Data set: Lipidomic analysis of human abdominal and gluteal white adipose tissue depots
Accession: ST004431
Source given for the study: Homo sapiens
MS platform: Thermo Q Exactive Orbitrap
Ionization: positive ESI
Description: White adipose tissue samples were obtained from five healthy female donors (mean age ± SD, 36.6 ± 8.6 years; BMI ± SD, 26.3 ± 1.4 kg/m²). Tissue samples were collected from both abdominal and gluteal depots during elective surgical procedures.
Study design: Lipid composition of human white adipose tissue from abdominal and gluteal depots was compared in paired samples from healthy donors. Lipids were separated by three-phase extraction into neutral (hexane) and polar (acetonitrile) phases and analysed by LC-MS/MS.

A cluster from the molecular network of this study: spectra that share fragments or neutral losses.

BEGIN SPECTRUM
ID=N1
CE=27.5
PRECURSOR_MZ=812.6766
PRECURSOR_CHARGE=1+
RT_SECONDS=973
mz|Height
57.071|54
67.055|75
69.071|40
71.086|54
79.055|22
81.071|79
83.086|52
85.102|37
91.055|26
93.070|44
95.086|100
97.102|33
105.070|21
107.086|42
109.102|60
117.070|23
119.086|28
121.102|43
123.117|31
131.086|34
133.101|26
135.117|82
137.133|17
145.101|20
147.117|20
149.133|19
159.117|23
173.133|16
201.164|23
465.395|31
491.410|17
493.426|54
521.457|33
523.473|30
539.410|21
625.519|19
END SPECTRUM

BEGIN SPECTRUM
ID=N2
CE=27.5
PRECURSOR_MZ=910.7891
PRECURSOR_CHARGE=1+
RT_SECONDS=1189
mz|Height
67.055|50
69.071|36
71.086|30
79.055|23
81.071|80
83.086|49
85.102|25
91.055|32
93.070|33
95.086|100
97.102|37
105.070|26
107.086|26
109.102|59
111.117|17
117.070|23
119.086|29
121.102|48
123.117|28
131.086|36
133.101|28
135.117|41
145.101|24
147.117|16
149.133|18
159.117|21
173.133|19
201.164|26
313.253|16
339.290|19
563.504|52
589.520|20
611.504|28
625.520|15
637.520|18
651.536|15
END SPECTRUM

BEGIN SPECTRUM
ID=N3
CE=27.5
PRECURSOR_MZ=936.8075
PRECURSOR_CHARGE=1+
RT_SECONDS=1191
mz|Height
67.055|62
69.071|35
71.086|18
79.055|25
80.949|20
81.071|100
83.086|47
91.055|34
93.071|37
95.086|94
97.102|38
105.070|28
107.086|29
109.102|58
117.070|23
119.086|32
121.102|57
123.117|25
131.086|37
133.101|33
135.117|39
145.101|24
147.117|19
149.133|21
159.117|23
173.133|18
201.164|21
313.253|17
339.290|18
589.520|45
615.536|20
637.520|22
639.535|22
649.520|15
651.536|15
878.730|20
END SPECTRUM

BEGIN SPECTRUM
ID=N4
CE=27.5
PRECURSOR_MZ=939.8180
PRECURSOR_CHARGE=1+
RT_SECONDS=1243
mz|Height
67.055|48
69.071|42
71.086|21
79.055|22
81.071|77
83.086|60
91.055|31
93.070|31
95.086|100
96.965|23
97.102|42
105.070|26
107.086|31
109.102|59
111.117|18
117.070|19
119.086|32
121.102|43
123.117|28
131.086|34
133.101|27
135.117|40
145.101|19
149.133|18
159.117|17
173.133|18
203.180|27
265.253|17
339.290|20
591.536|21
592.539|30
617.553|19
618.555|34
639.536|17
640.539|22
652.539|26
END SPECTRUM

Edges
N3 = N2 +C2H2 (26.018)
N4 = N2 +CH3N (29.029)
N2 = N1 +C7H14 (98.113)

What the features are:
N2: triacylglycerol; TG 55:6; C58H100O6; [M+NH4]+.
N3: Composition C60H106NO6+; not identified further. Confidence 1.00.
N4: Ion C59H107N2O6+; neutral C59H103NO6, RDBE 9; structure open.
N1: Ion C51H90NO6+, likely [M+NH4]+ of C51H86O6; structure open.
